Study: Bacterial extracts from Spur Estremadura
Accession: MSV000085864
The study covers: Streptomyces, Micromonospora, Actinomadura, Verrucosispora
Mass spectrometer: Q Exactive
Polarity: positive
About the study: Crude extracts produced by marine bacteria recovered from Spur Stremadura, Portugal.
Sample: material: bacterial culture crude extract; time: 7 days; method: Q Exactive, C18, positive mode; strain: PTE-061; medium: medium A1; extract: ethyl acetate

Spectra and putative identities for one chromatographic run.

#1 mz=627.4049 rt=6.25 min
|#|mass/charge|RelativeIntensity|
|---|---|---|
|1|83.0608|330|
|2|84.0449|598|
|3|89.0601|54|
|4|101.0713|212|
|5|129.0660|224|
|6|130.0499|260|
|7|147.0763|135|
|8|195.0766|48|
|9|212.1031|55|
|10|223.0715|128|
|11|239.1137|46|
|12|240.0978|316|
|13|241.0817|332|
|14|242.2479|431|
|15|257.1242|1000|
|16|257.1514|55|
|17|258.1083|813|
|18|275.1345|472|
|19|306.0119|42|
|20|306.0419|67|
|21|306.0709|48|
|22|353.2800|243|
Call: C30H55N6O8+; most likely C30H54N6O8 as [M+H]+. No structure assigned. Likely class: Polypeptides. Confidence 0.93.
Peaks:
  353.2800 C20H37N2O3+
  275.1345 C10H19N4O5+
  258.1083 C10H16N3O5+
  257.1514 C13H17N6+
  242.2479 C15H32NO+
  241.0817 C10H13N2O5+
  240.0978 C10H14N3O4+
  223.0715 C10H11N2O4+
  212.1031 C9H14N3O3+
  195.0766 C9H11N2O3+
  147.0763 C5H11N2O3+
  130.0499 C5H8NO3+
  129.0660 C5H9N2O2+
  101.0713 C4H9N2O+
  84.0449 C4H6NO+
  83.0608 C4H7N2+

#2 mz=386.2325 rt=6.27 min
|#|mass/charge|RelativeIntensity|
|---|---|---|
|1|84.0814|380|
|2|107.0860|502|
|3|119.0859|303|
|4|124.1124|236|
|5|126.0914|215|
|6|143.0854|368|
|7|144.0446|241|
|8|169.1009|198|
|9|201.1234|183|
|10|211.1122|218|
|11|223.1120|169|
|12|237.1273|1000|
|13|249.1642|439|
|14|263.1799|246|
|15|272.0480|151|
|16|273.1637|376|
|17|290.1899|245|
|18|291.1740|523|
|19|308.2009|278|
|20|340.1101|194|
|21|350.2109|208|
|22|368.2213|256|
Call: C23H32NO4+; most likely C23H31NO4 as [M+H]+. No structure assigned. Confidence 0.89.
Peaks:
  368.2213 C23H30NO3+
  350.2109 C23H28NO2+
  308.2009 C21H26NO+
  291.1740 C21H23O+
  290.1899 C21H24N+
  273.1637 C21H21+
  263.1799 C20H23+
  249.1642 C19H21+
  237.1273 C17H17O+
  223.1120 C16H15O+
  211.1122 C15H15O+
  169.1009 C13H13+
  144.0446 C9H6NO+
  143.0854 C11H11+
  126.0914 C7H12NO+
  124.1124 C8H14N+
  119.0859 C9H11+
  107.0860 C8H11+
  84.0814 C5H10N+

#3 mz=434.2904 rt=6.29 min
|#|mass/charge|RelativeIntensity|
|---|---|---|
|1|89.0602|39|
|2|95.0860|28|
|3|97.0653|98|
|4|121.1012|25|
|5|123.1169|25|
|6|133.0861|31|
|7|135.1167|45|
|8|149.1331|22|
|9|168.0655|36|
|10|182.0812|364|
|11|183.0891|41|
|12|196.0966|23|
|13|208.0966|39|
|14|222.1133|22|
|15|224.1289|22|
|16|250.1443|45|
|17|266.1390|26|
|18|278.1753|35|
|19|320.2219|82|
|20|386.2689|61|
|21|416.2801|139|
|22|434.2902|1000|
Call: Tentative composition C25H40NO5+. This ion alone may not settle the call. Confidence 0.60.
Peaks:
  434.2902 C25H40NO5+ (precursor)
  416.2801 C25H38NO4+
  386.2689 C24H36NO3+
  320.2219 C19H30NO3+
  278.1753 C16H24NO3+
  266.1390 C14H20NO4+
  250.1443 C14H20NO3+
  224.1289 C12H18NO3+
  222.1133 C12H16NO3+
  208.0966 C11H14NO3+
  196.0966 C10H14NO3+
  183.0891 C9H13NO3+•
  182.0812 C9H12NO3+
  168.0655 C8H10NO3+
  149.1331 C11H17+
  135.1167 C10H15+
  123.1169 C9H15+
  121.1012 C9H13+
  97.0653 C6H9O+
  95.0860 C7H11+

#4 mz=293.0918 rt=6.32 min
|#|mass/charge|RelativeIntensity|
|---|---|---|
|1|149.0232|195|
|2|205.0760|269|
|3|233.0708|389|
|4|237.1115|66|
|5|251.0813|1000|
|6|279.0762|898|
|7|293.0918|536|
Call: C17H13N2O3+; most likely C17H12N2O3 as [M+H]+. No structure assigned. Confidence 0.98.
Ranked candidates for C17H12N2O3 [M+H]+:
  methyl 1-(furan-3-yl)-9H-pyrido[3,4-b]indole-3-carboxylate, COC(=O)c1cc2c([nH]c3ccccc32)c(-c2ccoc2)n1: 38%
  methyl 1-(furan-2-yl)-9H-pyrido[3,4-b]indole-3-carboxylate, COC(=O)c1cc2c([nH]c3ccccc32)c(-c2ccco2)n1: 21%
  something else: 41%
Peaks:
  293.0918 C17H13N2O3+ (precursor)
  279.0762 C16H11N2O3+
  251.0813 C15H11N2O2+
  233.0708 C15H9N2O+
  205.0760 C14H9N2+
  149.0232 C8H5O3+

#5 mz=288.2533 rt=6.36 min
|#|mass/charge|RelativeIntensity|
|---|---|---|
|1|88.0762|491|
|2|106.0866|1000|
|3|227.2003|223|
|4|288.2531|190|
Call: Lauryl diethanolamide, CCCCCCCCCCCC(=O)N(CCO)CCO or a close isomer (C16H33NO3, [M+H]+). Likely class: Fatty Acyls. Confidence 0.99.
Ranked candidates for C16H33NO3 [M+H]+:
  Lauryl diethanolamide, CCCCCCCCCCCC(=O)N(CCO)CCO: 16%
  something else: 84%
Peaks:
  288.2531 C16H34NO3+ (precursor)
  227.2003 C14H27O2+
  106.0866 C4H12NO2+
  88.0762 C4H10NO+

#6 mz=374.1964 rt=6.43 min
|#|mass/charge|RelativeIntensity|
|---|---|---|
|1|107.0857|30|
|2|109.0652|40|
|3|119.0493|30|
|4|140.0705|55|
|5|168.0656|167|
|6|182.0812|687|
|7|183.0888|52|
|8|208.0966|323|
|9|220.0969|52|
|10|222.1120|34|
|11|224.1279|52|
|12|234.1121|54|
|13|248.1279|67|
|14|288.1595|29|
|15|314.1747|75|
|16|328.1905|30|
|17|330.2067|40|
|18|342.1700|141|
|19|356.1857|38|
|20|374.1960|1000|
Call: C21H28NO5+; most likely C21H27NO5 as [M+H]+. No structure assigned. Confidence 0.72.
Peaks:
  374.1960 C21H28NO5+ (precursor)
  356.1857 C21H26NO4+
  342.1700 C20H24NO4+
  330.2067 C20H28NO3+
  328.1905 C20H26NO3+
  314.1747 C19H24NO3+
  288.1595 C17H22NO3+
  248.1279 C14H18NO3+
  234.1121 C13H16NO3+
  224.1279 C12H18NO3+
  222.1120 C12H16NO3+
  220.0969 C12H14NO3+
  208.0966 C11H14NO3+
  182.0812 C9H12NO3+
  168.0656 C8H10NO3+
  140.0705 C7H10NO2+
  119.0493 C8H7O+
  109.0652 C7H9O+
  107.0857 C8H11+

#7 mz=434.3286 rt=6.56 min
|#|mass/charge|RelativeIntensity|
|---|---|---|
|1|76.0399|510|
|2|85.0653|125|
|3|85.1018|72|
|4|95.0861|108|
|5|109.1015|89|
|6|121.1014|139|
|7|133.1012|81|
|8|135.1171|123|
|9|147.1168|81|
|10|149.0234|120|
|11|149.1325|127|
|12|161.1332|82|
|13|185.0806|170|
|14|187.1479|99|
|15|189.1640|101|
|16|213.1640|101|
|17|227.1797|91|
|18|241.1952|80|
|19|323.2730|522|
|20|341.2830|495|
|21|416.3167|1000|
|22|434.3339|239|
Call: [M+H]+, C26H43NO4, C12CCC3C(CCC4(C)C(C(C)CCC(=O)NCC(=O)O)CCC34)C1(C)CCC(O)C2, Glycolithocholic acid [level 2].
Peaks:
  416.3167 C26H42NO3+
  341.2830 C24H37O+
  323.2730 C24H35+
  241.1952 C18H25+
  227.1797 C17H23+
  213.1640 C16H21+
  189.1640 C14H21+
  187.1479 C14H19+
  161.1332 C12H17+
  149.1325 C11H17+
  147.1168 C11H15+
  135.1171 C10H15+
  133.1012 C10H13+
  121.1014 C9H13+
  109.1015 C8H13+
  95.0861 C7H11+
  85.0653 C5H9O+
  76.0399 C2H6NO2+

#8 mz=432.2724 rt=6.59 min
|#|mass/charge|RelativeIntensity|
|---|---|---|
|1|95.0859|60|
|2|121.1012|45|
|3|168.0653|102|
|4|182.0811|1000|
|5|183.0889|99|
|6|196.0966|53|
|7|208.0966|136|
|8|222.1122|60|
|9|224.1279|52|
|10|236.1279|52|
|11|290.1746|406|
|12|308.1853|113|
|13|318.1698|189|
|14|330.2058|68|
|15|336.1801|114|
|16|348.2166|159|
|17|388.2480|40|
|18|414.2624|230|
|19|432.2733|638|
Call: C25H38NO5+; most likely C25H37NO5 as [M+H]+. No structure assigned. Confidence 0.94.
Peaks:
  432.2733 C25H38NO5+ (precursor)
  388.2480 C23H34NO4+
  348.2166 C20H30NO4+
  336.1801 C18H26NO5+
  330.2058 C20H28NO3+
  318.1698 C18H24NO4+
  308.1853 C17H26NO4+
  290.1746 C17H24NO3+
  236.1279 C13H18NO3+
  224.1279 C12H18NO3+
  222.1122 C12H16NO3+
  208.0966 C11H14NO3+
  196.0966 C10H14NO3+
  182.0811 C9H12NO3+
  168.0653 C8H10NO3+
  121.1012 C9H13+
  95.0859 C7H11+

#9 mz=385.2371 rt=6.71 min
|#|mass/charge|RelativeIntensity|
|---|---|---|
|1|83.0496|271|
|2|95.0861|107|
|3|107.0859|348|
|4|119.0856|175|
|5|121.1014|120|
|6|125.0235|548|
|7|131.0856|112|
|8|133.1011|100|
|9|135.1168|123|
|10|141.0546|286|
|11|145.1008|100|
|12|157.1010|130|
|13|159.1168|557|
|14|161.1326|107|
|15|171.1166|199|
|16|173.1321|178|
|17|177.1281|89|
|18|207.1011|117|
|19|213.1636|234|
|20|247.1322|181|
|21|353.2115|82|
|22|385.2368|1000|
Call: Ion formula C24H33O4+; adduct and structure open. Confidence 0.99.
Peaks:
  385.2368 C24H33O4+ (precursor)
  353.2115 C23H29O3+
  247.1322 C15H19O3+
  213.1636 C16H21+
  207.1011 C12H15O3+
  177.1281 C12H17O+
  173.1321 C13H17+
  171.1166 C13H15+
  161.1326 C12H17+
  159.1168 C12H15+
  157.1010 C12H13+
  145.1008 C11H13+
  141.0546 C7H9O3+
  135.1168 C10H15+
  133.1011 C10H13+
  131.0856 C10H11+
  125.0235 C6H5O3+
  121.1014 C9H13+
  119.0856 C9H11+
  107.0859 C8H11+
  95.0861 C7H11+
  83.0496 C5H7O+

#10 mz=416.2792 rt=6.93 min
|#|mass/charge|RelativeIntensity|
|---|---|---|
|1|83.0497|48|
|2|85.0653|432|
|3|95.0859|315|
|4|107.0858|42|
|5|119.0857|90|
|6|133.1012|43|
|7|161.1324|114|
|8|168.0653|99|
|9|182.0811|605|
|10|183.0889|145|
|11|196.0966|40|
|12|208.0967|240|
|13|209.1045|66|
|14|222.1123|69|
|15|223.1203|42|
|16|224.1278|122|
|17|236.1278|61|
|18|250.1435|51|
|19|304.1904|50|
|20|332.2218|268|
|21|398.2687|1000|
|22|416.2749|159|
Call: Formula C25H37NO4, ion [M+H]+. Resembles Piericidin-A1-CD (CC=C(C)C(O)C(C)C=C(C)C=CCC(C)=CCc1[nH]c(OC)c(OC)c(=O)c1C) but not peak for peak; possibly an isomer.
Peaks:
  416.2749 C25H38NO4+ (precursor)
  398.2687 C25H36NO3+
  332.2218 C20H30NO3+
  304.1904 C18H26NO3+
  250.1435 C14H20NO3+
  236.1278 C13H18NO3+
  224.1278 C12H18NO3+
  222.1123 C12H16NO3+
  208.0967 C11H14NO3+
  196.0966 C10H14NO3+
  182.0811 C9H12NO3+
  168.0653 C8H10NO3+
  161.1324 C12H17+
  133.1012 C10H13+
  119.0857 C9H11+
  107.0858 C8H11+

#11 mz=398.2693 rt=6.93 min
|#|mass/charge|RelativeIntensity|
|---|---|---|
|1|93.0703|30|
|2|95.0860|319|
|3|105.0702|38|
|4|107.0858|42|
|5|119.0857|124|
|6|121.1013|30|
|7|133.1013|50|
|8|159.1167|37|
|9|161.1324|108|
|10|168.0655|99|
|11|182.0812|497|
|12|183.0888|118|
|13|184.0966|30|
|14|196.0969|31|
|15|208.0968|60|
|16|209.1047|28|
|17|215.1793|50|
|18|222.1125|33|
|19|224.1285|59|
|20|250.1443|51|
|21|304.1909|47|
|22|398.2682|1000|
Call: Ion formula C25H36NO3+; adduct and structure open. Likely class: Prenol lipids. Confidence 1.00.
Peaks:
  398.2682 C25H36NO3+ (precursor)
  304.1909 C18H26NO3+
  250.1443 C14H20NO3+
  224.1285 C12H18NO3+
  222.1125 C12H16NO3+
  215.1793 C16H23+
  208.0968 C11H14NO3+
  196.0969 C10H14NO3+
  184.0966 C9H14NO3+
  183.0888 C9H13NO3+•
  182.0812 C9H12NO3+
  168.0655 C8H10NO3+
  161.1324 C12H17+
  159.1167 C12H15+
  133.1013 C10H13+
  121.1013 C9H13+
  119.0857 C9H11+
  107.0858 C8H11+
  105.0702 C8H9+
  95.0860 C7H11+
  93.0703 C7H9+

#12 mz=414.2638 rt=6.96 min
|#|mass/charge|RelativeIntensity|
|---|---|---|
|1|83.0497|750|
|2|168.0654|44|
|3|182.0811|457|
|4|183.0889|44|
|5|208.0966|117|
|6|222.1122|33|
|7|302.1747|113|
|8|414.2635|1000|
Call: Ion formula C25H36NO4+; adduct and structure open. Likely class: Prenol lipids. Confidence 1.00.
Peaks:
  414.2635 C25H36NO4+ (precursor)
  302.1747 C18H24NO3+
  222.1122 C12H16NO3+
  208.0966 C11H14NO3+
  182.0811 C9H12NO3+
  168.0654 C8H10NO3+
  83.0497 C5H7O+

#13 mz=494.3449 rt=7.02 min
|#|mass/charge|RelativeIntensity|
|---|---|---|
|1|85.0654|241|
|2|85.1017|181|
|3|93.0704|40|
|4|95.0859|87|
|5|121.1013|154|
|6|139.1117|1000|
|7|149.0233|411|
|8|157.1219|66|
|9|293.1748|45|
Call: Ion formula C28H48NO6+; adduct and structure open. Confidence 0.98.
Peaks:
  293.1748 C17H25O4+
  157.1219 C9H17O2+
  149.0233 C8H5O3+
  139.1117 C9H15O+
  121.1013 C9H13+
  95.0859 C7H11+
  93.0704 C7H9+
  85.1017 C6H13+
  85.0654 C5H9O+

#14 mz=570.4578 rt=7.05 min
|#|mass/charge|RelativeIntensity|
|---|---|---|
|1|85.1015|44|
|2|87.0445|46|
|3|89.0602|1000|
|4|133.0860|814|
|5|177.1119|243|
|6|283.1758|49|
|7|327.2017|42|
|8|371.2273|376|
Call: C29H64NO9+; most likely C29H60O9 as [M+NH4]+. No structure assigned. Confidence 0.96.
Ranked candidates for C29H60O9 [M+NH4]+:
  CCCCCCCCCCCC(C)OCCOCCOCCOCCOCCOCCOCCOCCO: 26%
  CCCCCCCCCCCCCOCCOCCOCCOCCOCCOCCOCCOCCO: 14%
  CCCCCCCCCCC(CC)OCCOCCOCCOCCOCCOCCOCCOCCO (in silico): 4%
  CCCCCCC(CCCCCC)OCCOCCOCCOCCOCCOCCOCCOCCO (in silico): 3%
  something else: 53%
Peaks:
  371.2273 C16H35O9+
  327.2017 C14H31O8+
  283.1758 C12H27O7+
  177.1119 C8H17O4+
  133.0860 C6H13O3+
  89.0602 C4H9O2+
  87.0445 C4H7O2+
  85.1015 C6H13+

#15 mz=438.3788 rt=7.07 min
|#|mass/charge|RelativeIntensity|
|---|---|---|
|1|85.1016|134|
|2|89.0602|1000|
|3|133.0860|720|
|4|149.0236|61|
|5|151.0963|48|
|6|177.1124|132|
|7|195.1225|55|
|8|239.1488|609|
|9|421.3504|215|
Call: C23H52NO6+; most likely C23H48O6 as [M+NH4]+. No structure assigned. Confidence 0.97.
Ranked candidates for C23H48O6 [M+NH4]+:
  2-[2-[2-[2-(2-tridecoxyethoxy)ethoxy]ethoxy]ethoxy]ethanol, CCCCCCCCCCCCCOCCOCCOCCOCCOCCO: 30%
  something else: 70%
Peaks:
  239.1488 C10H23O6+
  195.1225 C8H19O5+
  151.0963 C6H15O4+
  85.1016 C6H13+

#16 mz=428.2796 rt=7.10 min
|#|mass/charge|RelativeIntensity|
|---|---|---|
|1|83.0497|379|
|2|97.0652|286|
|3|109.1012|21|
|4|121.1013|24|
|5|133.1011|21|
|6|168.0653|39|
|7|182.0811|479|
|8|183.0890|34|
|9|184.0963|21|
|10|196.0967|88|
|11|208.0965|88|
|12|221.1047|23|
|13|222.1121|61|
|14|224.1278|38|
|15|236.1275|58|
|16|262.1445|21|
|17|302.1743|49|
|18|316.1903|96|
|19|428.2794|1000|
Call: Ion formula C26H38NO4+; adduct and structure open. Confidence 0.90.
Ranked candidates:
  COc1nc(CC=C(C)CC(C)=CC(C)=CC(C)C(O)C2(C)OC2C)c(C)c(O)c1OC as [M+H-H2O]+: 19%
  CCC=C(C)C(=O)C(C)C=C(C)C=CCC(C)=CCc1[nH]c(OC)c(OC)c(=O)c1C as [M+H]+ (in silico): 3%
  something else: 78%
Peaks:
  428.2794 C26H38NO4+ (precursor)
  316.1903 C19H26NO3+
  302.1743 C18H24NO3+
  262.1445 C15H20NO3+
  236.1275 C13H18NO3+
  224.1278 C12H18NO3+
  222.1121 C12H16NO3+
  208.0965 C11H14NO3+
  196.0967 C10H14NO3+
  184.0963 C9H14NO3+
  182.0811 C9H12NO3+
  168.0653 C8H10NO3+
  133.1011 C10H13+
  121.1013 C9H13+
  109.1012 C8H13+
  97.0652 C6H9O+
  83.0497 C5H7O+

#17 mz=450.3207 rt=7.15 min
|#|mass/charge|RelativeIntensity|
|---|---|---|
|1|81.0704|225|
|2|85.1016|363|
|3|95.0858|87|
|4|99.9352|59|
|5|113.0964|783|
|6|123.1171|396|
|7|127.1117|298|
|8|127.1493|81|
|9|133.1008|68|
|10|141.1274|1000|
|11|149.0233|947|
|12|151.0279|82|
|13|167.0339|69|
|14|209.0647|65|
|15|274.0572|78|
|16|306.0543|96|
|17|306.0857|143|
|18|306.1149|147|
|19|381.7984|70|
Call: C26H44NO5+; most likely C26H40O5 as [M+NH4]+. No structure assigned. Confidence 0.90.
Peaks:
  167.0339 C8H7O4+
  149.0233 C8H5O3+
  141.1274 C9H17O+
  133.1008 C10H13+
  127.1117 C8H15O+
  123.1171 C9H15+
  113.0964 C7H13O+
  95.0858 C7H11+
  85.1016 C6H13+
  81.0704 C6H9+

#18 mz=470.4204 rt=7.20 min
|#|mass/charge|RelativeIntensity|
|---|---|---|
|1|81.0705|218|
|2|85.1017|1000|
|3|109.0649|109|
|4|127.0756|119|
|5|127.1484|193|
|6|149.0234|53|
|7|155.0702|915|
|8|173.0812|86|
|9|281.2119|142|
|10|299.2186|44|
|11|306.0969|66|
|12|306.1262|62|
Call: Ion formula C28H56NO4+; adduct and structure open. Confidence 1.00.
Peaks:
  173.0812 C8H13O4+
  155.0702 C8H11O3+
  127.1484 C9H19+
  127.0756 C7H11O2+
  109.0649 C7H9O+
  85.1017 C6H13+
  81.0705 C6H9+

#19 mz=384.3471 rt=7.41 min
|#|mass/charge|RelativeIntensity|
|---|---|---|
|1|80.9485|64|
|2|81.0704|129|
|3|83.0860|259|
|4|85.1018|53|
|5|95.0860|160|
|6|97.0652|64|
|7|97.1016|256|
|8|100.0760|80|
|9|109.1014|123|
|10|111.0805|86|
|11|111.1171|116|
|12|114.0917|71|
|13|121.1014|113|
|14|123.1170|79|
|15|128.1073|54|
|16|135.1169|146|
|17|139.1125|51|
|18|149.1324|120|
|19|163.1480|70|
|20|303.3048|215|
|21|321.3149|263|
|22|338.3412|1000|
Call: C23H46NO3+; most likely C23H45NO3 as [M+H]+. No structure assigned. Confidence 0.98.
Ranked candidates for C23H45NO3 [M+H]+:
  23-amino-23-oxotricosanoic acid, NC(=O)CCCCCCCCCCCCCCCCCCCCCC(=O)O: 14%
  something else: 86%
Peaks:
  338.3412 C22H44NO+
  321.3149 C22H41O+
  303.3048 C22H39+
  163.1480 C12H19+
  149.1324 C11H17+
  139.1125 C9H15O+
  135.1169 C10H15+
  128.1073 C7H14NO+
  123.1170 C9H15+
  121.1014 C9H13+
  114.0917 C6H12NO+
  111.1171 C8H15+
  111.0805 C7H11O+
  109.1014 C8H13+
  100.0760 C5H10NO+
  97.1016 C7H13+
  97.0652 C6H9O+
  95.0860 C7H11+
  85.1018 C6H13+
  83.0860 C6H11+
  81.0704 C6H9+

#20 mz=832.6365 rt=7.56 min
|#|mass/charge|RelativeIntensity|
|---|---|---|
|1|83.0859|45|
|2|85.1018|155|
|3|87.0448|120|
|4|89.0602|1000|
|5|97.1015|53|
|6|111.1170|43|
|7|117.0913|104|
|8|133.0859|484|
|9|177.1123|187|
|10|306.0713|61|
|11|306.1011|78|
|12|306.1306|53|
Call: C42H90NO14+; most likely C42H86O14 as [M+NH4]+. No structure assigned. Likely class: Organooxygen compounds. Confidence 0.94.
Ranked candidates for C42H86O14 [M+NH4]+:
  CCCCCCCCCCCCCCCCOCCOCCOCCOCCOCCOCCOCCOCCOCCOCCOCCOCCOCCO: 30%
  something else: 70%
Peaks:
  177.1123 C8H17O4+
  133.0859 C6H13O3+
  117.0913 C6H13O2+
  111.1170 C8H15+
  97.1015 C7H13+
  89.0602 C4H9O2+
  87.0448 C4H7O2+
  85.1018 C6H13+
  83.0859 C6H11+

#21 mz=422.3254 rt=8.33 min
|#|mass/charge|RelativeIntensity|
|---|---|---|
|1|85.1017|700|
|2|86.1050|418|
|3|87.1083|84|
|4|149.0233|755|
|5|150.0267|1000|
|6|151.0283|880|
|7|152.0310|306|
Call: Unassigned.

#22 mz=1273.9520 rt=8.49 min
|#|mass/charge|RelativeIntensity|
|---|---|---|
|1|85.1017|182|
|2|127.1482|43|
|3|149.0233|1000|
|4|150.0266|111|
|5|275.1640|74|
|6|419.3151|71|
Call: Unassigned.

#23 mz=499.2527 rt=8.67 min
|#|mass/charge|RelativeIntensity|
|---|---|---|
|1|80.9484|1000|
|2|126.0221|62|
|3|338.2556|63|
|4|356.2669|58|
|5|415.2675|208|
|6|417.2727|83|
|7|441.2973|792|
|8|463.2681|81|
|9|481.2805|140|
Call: Not annotated.

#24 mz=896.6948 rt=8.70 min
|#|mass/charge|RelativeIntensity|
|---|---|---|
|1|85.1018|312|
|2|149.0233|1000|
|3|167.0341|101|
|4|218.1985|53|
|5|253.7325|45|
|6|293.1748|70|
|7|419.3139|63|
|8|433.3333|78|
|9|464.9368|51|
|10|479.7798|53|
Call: Unassigned.

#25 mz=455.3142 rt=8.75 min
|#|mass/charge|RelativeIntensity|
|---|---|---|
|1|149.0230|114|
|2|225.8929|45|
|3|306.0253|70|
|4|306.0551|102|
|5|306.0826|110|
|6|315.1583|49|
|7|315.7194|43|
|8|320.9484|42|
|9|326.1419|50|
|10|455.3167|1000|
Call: Not annotated.
